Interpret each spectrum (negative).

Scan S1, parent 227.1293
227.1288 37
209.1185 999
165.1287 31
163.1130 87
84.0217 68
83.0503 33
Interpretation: Likely formula C12H20O4 ([M-H]-, ion C12H19O4-). Energy setting: 27.5.
Peak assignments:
- 227.1288: C12H19O4- precursor
- 209.1185: C12H17O3- loss of H2O
- 163.1130: C11H15O- loss of CH2O2 + H2O

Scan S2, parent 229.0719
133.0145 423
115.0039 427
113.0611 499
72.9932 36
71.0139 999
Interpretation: Composition C10H13O6-; not identified further. Energy setting: 27.5.
Peak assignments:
- 133.0145: C4H5O5- loss of C6H8O
- 115.0039: C4H3O4- loss of C6H10O2
- 113.0611: C6H9O2- loss of C4H4O4
- 71.0139: C3H3O2- loss of C7H10O4

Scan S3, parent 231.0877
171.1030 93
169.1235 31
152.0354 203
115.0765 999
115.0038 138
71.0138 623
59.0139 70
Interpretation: Likely formula C10H16O6 ([M-H]-, ion C10H15O6-). Energy setting: 27.5.
Structure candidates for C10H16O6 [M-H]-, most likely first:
- 2-hexanoyloxybutanedioic acid, CCCCCC(=O)OC(CC(=O)O)C(=O)O (in silico) (12%)
- something else (88%)
Peak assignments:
- 115.0765: C6H11O2- loss of C4H4O4
- 115.0038: C4H3O4- loss of C6H12O2
- 71.0138: C3H3O2- loss of C7H12O4
- 59.0139: C2H3O2- loss of C8H12O4

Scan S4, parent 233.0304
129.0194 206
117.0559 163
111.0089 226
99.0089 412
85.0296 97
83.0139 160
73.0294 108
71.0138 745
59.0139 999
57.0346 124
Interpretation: Likely formula C8H10O8 ([M-H]-, ion C8H9O8-). Energy setting: 27.5.
Peak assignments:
- 129.0194: C5H5O4- loss of C3H4O4
- 117.0559: C5H9O3- loss of C3O5
- 111.0089: C5H3O3- loss of C3H6O5
- 99.0089: C4H3O3- loss of C4H6O5
- 85.0296: C4H5O2- loss of C4H4O6
- 83.0139: C4H3O2- loss of C4H6O6
- 73.0294: C3H5O2- loss of C5H4O6
- 71.0138: C3H3O2- loss of C5H6O6
- 59.0139: C2H3O2- loss of C6H6O6
- 57.0346: C3H5O- loss of C5H4O7

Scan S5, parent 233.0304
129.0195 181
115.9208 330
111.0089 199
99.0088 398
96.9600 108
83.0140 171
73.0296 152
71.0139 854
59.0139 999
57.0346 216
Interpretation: Likely formula C8H10O8 ([M-H]-, ion C8H9O8-). Energy setting: 27.5.
Peak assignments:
- 129.0195: C5H5O4- loss of C3H4O4
- 111.0089: C5H3O3- loss of C3H6O5
- 99.0088: C4H3O3- loss of C4H6O5
- 83.0140: C4H3O2- loss of C4H6O6
- 73.0296: C3H5O2- loss of C5H4O6
- 71.0139: C3H3O2- loss of C5H6O6
- 59.0139: C2H3O2- loss of C6H6O6
- 57.0346: C3H5O- loss of C5H4O7

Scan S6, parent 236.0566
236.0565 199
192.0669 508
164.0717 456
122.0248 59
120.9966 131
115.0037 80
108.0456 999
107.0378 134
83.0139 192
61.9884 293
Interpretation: Composition C11H10NO5-; not identified further. Likely class: Benzene and substituted derivatives. Energy setting: 27.5.
Peak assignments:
- 236.0565: C11H10NO5- precursor
- 192.0669: C10H10NO3- loss of CO2
- 164.0717: C9H10NO2- loss of C2O3
- 122.0248: C6H4NO2- loss of C5H6O3
- 115.0037: C4H3O4- loss of C7H7NO
- 108.0456: C6H6NO- loss of C5H4O4
- 107.0378: C6H5NO-•
- 83.0139: C4H3O2- loss of C7H7NO3

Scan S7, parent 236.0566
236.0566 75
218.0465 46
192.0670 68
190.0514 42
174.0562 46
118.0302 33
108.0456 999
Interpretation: Likely formula C11H11NO5 ([M-H]-, ion C11H10NO5-). Energy setting: 27.5.
Structure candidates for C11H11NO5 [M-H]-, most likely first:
- O=C(CCC(=O)C(=O)O)Nc1ccccc1O (in silico) (10%)
- something else (90%)
Peak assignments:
- 236.0566: C11H10NO5- precursor
- 218.0465: C11H8NO4- loss of H2O
- 192.0670: C10H10NO3- loss of CO2
- 190.0514: C10H8NO3- loss of CH2O2
- 174.0562: C10H8NO2- loss of CH2O3
- 108.0456: C6H6NO- loss of C5H4O4

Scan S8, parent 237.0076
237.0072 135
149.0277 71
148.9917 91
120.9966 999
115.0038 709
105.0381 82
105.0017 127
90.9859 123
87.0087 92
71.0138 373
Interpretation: Composition C7H9O7S-; not identified further. Energy setting: 27.5.
Peak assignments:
- 237.0072: C7H9O7S- precursor
- 149.0277: C5H9O3S- loss of C2O4
- 148.9917: C4H5O4S- loss of C3H4O3
- 120.9966: C3H5O3S- loss of C4H4O4
- 115.0038: C4H3O4- loss of C3H6O3S
- 105.0381: C4H9OS- loss of C3O6
- 105.0017: C3H5O2S- loss of C4H4O5
- 90.9859: C2H3O2S- loss of C5H6O5
- 87.0087: C3H3O3- loss of C4H6O4S
- 71.0138: C3H3O2- loss of C4H6O5S

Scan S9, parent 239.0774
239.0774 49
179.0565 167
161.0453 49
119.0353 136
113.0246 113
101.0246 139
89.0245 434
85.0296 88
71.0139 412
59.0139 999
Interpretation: Composition C8H15O8-; not identified further. Energy setting: 27.5.
Peak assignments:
- 239.0774: C8H15O8- precursor
- 179.0565: C6H11O6- loss of C2H4O2
- 161.0453: C6H9O5- loss of C2H6O3
- 119.0353: C4H7O4- loss of C4H8O4
- 113.0246: C5H5O3- loss of C3H10O5
- 101.0246: C4H5O3- loss of C4H10O5
- 89.0245: C3H5O3- loss of C5H10O5
- 85.0296: C4H5O2- loss of C4H10O6
- 71.0139: C3H3O2- loss of C5H12O6
- 59.0139: C2H3O2- loss of C6H12O6

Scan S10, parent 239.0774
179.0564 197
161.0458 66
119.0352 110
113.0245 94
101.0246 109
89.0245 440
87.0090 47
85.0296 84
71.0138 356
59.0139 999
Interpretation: Composition C8H15O8-; not identified further. Energy setting: 27.5.
Peak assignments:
- 179.0564: C6H11O6- loss of C2H4O2
- 161.0458: C6H9O5- loss of C2H6O3
- 119.0352: C4H7O4- loss of C4H8O4
- 113.0245: C5H5O3- loss of C3H10O5
- 101.0246: C4H5O3- loss of C4H10O5
- 89.0245: C3H5O3- loss of C5H10O5
- 87.0090: C3H3O3- loss of C5H12O5
- 85.0296: C4H5O2- loss of C4H10O6
- 71.0138: C3H3O2- loss of C5H12O6
- 59.0139: C2H3O2- loss of C6H12O6

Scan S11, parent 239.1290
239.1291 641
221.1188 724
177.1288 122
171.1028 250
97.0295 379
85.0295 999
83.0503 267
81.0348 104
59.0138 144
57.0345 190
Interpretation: Composition C13H19O4-; not identified further. Energy setting: 27.5.
Peak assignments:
- 239.1291: C13H19O4- precursor
- 221.1188: C13H17O3- loss of H2O
- 177.1288: C12H17O- loss of CH2O3
- 171.1028: C9H15O3- loss of C4H4O
- 97.0295: C5H5O2- loss of C8H14O2
- 85.0295: C4H5O2- loss of C9H14O2
- 83.0503: C5H7O- loss of C8H12O3
- 81.0348: C5H5O- loss of C8H14O3
- 59.0138: C2H3O2- loss of C11H16O2
- 57.0345: C3H5O- loss of C10H14O3

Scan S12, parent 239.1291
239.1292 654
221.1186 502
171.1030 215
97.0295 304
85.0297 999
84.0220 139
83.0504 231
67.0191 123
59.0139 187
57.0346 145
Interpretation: Composition C13H19O4-; not identified further. Energy setting: 27.5.
Peak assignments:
- 239.1292: C13H19O4- precursor
- 221.1186: C13H17O3- loss of H2O
- 171.1030: C9H15O3- loss of C4H4O
- 97.0295: C5H5O2- loss of C8H14O2
- 85.0297: C4H5O2- loss of C9H14O2
- 83.0504: C5H7O- loss of C8H12O3
- 67.0191: C4H3O- loss of C9H16O3
- 59.0139: C2H3O2- loss of C11H16O2
- 57.0346: C3H5O- loss of C10H14O3

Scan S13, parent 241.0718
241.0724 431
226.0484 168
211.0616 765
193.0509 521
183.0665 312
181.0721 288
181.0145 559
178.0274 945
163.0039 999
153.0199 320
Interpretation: Likely formula C11H14O6 ([M-H]-, ion C11H13O6-). Energy setting: 27.5.
Structure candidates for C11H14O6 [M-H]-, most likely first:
- 2,3-dihydroxy-1-(4-hydroxy-3,5-dimethoxyphenyl)propan-1-one, COc1cc(C(=O)C(O)CO)cc(OC)c1O (41%)
- something else (59%)
Peak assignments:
- 241.0724: C11H13O6- precursor
- 226.0484: C10H10O6-•
- 211.0616: C10H11O5- loss of CH2O
- 193.0509: C10H9O4- loss of CH4O2
- 183.0665: C9H11O4- loss of C2H2O2
- 181.0145: C8H5O5- loss of C3H8O
- 178.0274: C9H6O4-•
- 153.0199: C7H5O4- loss of C4H8O2

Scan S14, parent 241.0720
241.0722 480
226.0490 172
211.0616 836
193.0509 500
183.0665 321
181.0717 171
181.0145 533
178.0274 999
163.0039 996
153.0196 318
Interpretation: Likely formula C11H14O6 ([M-H]-, ion C11H13O6-). Energy setting: 27.5.
Structure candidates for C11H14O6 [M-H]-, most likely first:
- 2,3-dihydroxy-1-(4-hydroxy-3,5-dimethoxyphenyl)propan-1-one, COc1cc(C(=O)C(O)CO)cc(OC)c1O (41%)
- something else (59%)
Peak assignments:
- 241.0722: C11H13O6- precursor
- 226.0490: C10H10O6-•
- 211.0616: C10H11O5- loss of CH2O
- 193.0509: C10H9O4- loss of CH4O2
- 183.0665: C9H11O4- loss of C2H2O2
- 181.0145: C8H5O5- loss of C3H8O
- 178.0274: C9H6O4-•
- 153.0196: C7H5O4- loss of C4H8O2

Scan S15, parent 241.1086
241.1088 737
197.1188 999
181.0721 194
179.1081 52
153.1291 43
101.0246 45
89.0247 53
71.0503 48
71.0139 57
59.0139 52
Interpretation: Likely formula C12H18O5 ([M-H]-, ion C12H17O5-). Energy setting: 27.5.
Peak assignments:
- 241.1088: C12H17O5- precursor
- 197.1188: C11H17O3- loss of CO2
- 179.1081: C11H15O2- loss of CH2O3
- 153.1291: C10H17O- loss of C2O4
- 101.0246: C4H5O3- loss of C8H12O2
- 89.0247: C3H5O3- loss of C9H12O2
- 71.0503: C4H7O- loss of C8H10O4
- 71.0139: C3H3O2- loss of C9H14O3
- 59.0139: C2H3O2- loss of C10H14O3

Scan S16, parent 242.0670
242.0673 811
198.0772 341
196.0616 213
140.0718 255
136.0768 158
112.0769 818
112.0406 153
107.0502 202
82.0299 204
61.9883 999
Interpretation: Composition C10H12NO6-; not identified further. Energy setting: 27.5.
Peak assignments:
- 242.0673: C10H12NO6- precursor
- 198.0772: C9H12NO4- loss of CO2
- 196.0616: C9H10NO4- loss of CH2O2
- 140.0718: C7H10NO2- loss of C3H2O4
- 136.0768: C8H10NO- loss of C2H2O5
- 112.0769: C6H10NO- loss of C4H2O5
- 112.0406: C5H6NO2- loss of C5H6O4
- 107.0502: C7H7O- loss of C3H5NO5
- 82.0299: C4H4NO- loss of C6H8O5

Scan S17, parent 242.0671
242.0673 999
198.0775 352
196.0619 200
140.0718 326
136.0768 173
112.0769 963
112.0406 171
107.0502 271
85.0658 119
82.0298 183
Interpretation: Composition C10H12NO6-; not identified further. Energy setting: 27.5.
Peak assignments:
- 242.0673: C10H12NO6- precursor
- 198.0775: C9H12NO4- loss of CO2
- 196.0619: C9H10NO4- loss of CH2O2
- 140.0718: C7H10NO2- loss of C3H2O4
- 136.0768: C8H10NO- loss of C2H2O5
- 112.0769: C6H10NO- loss of C4H2O5
- 112.0406: C5H6NO2- loss of C5H6O4
- 107.0502: C7H7O- loss of C3H5NO5
- 85.0658: C5H9O- loss of C5H3NO5
- 82.0298: C4H4NO- loss of C6H8O5

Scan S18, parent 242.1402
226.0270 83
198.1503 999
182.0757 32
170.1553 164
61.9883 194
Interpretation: Composition C12H20NO4-; not identified further. Likely class: Carboxylic acids and derivatives. Energy setting: 27.5.
Peak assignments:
- 198.1503: C11H20NO2- loss of CO2
- 170.1553: C10H20NO- loss of C2O3

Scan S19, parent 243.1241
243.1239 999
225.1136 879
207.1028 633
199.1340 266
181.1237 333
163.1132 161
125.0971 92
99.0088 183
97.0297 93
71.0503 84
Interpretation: [M-H]-, C12H20O5, O=C(O)CCCCCCCC(=O)CCC(=O)O, 4-Oxododecanedioic acid [level 2] Lipid shorthand: FA 12:2;O3. Compound class: Organic acids and derivatives > Keto acids and derivatives. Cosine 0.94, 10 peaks. Energy setting: 27.5.
Peak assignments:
- 243.1239: C12H19O5- precursor
- 225.1136: C12H17O4- loss of H2O
- 207.1028: C12H15O3- loss of 2 H2O
- 199.1340: C11H19O3- loss of CO2
- 181.1237: C11H17O2- loss of CH2O3
- 163.1132: C11H15O- loss of CH4O4
- 125.0971: C8H13O- loss of C4H6O4
- 99.0088: C4H3O3- (piece *C(=O)CCC(=O)O)
- 97.0297: C5H5O2- loss of C7H14O3
- 71.0503: C4H7O- loss of C8H12O4

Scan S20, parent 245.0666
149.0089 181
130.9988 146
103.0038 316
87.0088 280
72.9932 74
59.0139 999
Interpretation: Likely formula C10H14O7 ([M-H]-, ion C10H13O7-). Energy setting: 27.5.
Structure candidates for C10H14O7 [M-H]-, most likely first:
- CCCC=CC(=O)OC(C(=O)O)C(O)C(=O)O (in silico) (11%)
- something else (89%)
Peak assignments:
- 149.0089: C4H5O6- loss of C6H8O
- 130.9988: C4H3O5- loss of C6H10O2
- 103.0038: C3H3O4- loss of C7H10O3
- 87.0088: C3H3O3- loss of C7H10O4
- 72.9932: C2HO3- loss of C8H12O4
- 59.0139: C2H3O2- loss of C8H10O5

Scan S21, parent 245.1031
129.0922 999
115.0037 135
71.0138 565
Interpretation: Likely formula C11H18O6 ([M-H]-, ion C11H17O6-). Energy setting: 27.5.
Structure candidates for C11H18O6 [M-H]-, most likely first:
- CCCCCCC(=O)OC(CC(=O)O)C(=O)O (in silico) (13%)
- 3-hydroxy-4-[1-(oxiran-2-yl)pentoxy]-4-oxobutanoic acid, CCCCC(OC(=O)C(O)CC(=O)O)C1CO1 (3%)
- something else (84%)
Peak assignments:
- 129.0922: C7H13O2- loss of C4H4O4
- 115.0037: C4H3O4- loss of C7H14O2
- 71.0138: C3H3O2- loss of C8H14O4

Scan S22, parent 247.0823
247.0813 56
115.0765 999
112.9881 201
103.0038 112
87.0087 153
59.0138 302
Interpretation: Likely formula C10H16O7 ([M-H]-, ion C10H15O7-). Energy setting: 27.5.
Peak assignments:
- 247.0813: C10H15O7- precursor
- 115.0765: C6H11O2- loss of C4H4O5
- 112.9881: C4HO4- loss of C6H14O3
- 103.0038: C3H3O4- loss of C7H12O3
- 87.0087: C3H3O3- loss of C7H12O4
- 59.0138: C2H3O2- loss of C8H12O5

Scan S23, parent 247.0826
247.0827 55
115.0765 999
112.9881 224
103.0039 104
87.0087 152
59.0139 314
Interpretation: Likely formula C10H16O7 ([M-H]-, ion C10H15O7-). Energy setting: 27.5.
Peak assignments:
- 247.0827: C10H15O7- precursor
- 115.0765: C6H11O2- loss of C4H4O5
- 112.9881: C4HO4- loss of C6H14O3
- 103.0039: C3H3O4- loss of C7H12O3
- 87.0087: C3H3O3- loss of C7H12O4
- 59.0139: C2H3O2- loss of C8H12O5

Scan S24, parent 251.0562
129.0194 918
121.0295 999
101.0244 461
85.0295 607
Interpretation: Composition C12H11O6-; not identified further. Likely class: Benzene and substituted derivatives. Energy setting: 27.5.
Peak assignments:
- 129.0194: C5H5O4- loss of C7H6O2
- 121.0295: C7H5O2- loss of C5H6O4
- 101.0244: C4H5O3- loss of C8H6O3
- 85.0295: C4H5O2- loss of C8H6O4

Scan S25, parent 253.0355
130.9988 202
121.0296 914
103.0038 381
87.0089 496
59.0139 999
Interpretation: Composition C11H9O7-; not identified further. Likely class: Benzene and substituted derivatives. Energy setting: 27.5.
Peak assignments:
- 130.9988: C4H3O5- loss of C7H6O2
- 121.0296: C7H5O2- loss of C4H4O5
- 103.0038: C3H3O4- loss of C8H6O3
- 87.0089: C3H3O3- loss of C8H6O4
- 59.0139: C2H3O2- loss of C9H6O5

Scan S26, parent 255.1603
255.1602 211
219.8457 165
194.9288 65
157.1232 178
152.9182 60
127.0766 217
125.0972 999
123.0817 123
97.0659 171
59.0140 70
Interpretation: Composition C14H23O4-; not identified further. Energy setting: 27.5.
Peak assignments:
- 255.1602: C14H23O4- precursor
- 157.1232: C9H17O2- loss of C5H6O2
- 127.0766: C7H11O2- loss of C7H12O2
- 125.0972: C8H13O- loss of C6H10O3
- 123.0817: C8H11O- loss of C6H12O3
- 97.0659: C6H9O- loss of C8H14O3
- 59.0140: C2H3O2- loss of C12H20O2

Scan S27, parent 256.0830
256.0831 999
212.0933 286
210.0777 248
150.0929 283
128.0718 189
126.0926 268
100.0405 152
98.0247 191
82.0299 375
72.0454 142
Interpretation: Composition C11H14NO6-; not identified further. Likely class: Carboxylic acids and derivatives. Energy setting: 27.5.
Peak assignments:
- 256.0831: C11H14NO6- precursor
- 212.0933: C10H14NO4- loss of CO2
- 210.0777: C10H12NO4- loss of CH2O2
- 150.0929: C9H12NO- loss of C2H2O5
- 128.0718: C6H10NO2- loss of C5H4O4
- 126.0926: C7H12NO- loss of C4H2O5
- 100.0405: C4H6NO2- loss of C7H8O4
- 98.0247: C4H4NO2- loss of C7H10O4
- 82.0299: C4H4NO- loss of C7H10O5
- 72.0454: C3H6NO- loss of C8H8O5

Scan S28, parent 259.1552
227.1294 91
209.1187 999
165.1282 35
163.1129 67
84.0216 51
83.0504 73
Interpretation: Likely formula C13H24O5 ([M-H]-, ion C13H23O5-). Energy setting: 27.5.
Peak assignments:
- 227.1294: C12H19O4- loss of CH4O
- 209.1187: C12H17O3- loss of CH6O2
- 163.1129: C11H15O- loss of C2H8O4
- 83.0504: C5H7O- loss of C8H16O4

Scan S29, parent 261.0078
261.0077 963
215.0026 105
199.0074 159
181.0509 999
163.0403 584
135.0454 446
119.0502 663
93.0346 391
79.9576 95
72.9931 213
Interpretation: Composition C9H9O7S-; not identified further. Energy setting: 27.5.
Peak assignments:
- 261.0077: C9H9O7S- precursor
- 215.0026: C8H7O5S- loss of CH2O2
- 199.0074: C8H7O4S- loss of CH2O3
- 181.0509: C9H9O4- loss of SO3
- 163.0403: C9H7O3- loss of H2O4S
- 135.0454: C8H7O2- loss of CH2O5S
- 119.0502: C8H7O- loss of CH2O6S
- 93.0346: C6H5O- loss of C3H4O6S
- 72.9931: C2HO3- loss of C7H8O4S

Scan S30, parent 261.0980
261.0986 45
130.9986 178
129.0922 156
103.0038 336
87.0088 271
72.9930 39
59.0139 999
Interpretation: Likely formula C11H18O7 ([M-H]-, ion C11H17O7-). Energy setting: 27.5.
Peak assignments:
- 261.0986: C11H17O7- precursor
- 130.9986: C4H3O5- loss of C7H14O2
- 129.0922: C7H13O2- loss of C4H4O5
- 103.0038: C3H3O4- loss of C8H14O3
- 87.0088: C3H3O3- loss of C8H14O4
- 59.0139: C2H3O2-

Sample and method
Source given for the study: Crataegus pinnatifida
Acquired on: Q Exactive
Data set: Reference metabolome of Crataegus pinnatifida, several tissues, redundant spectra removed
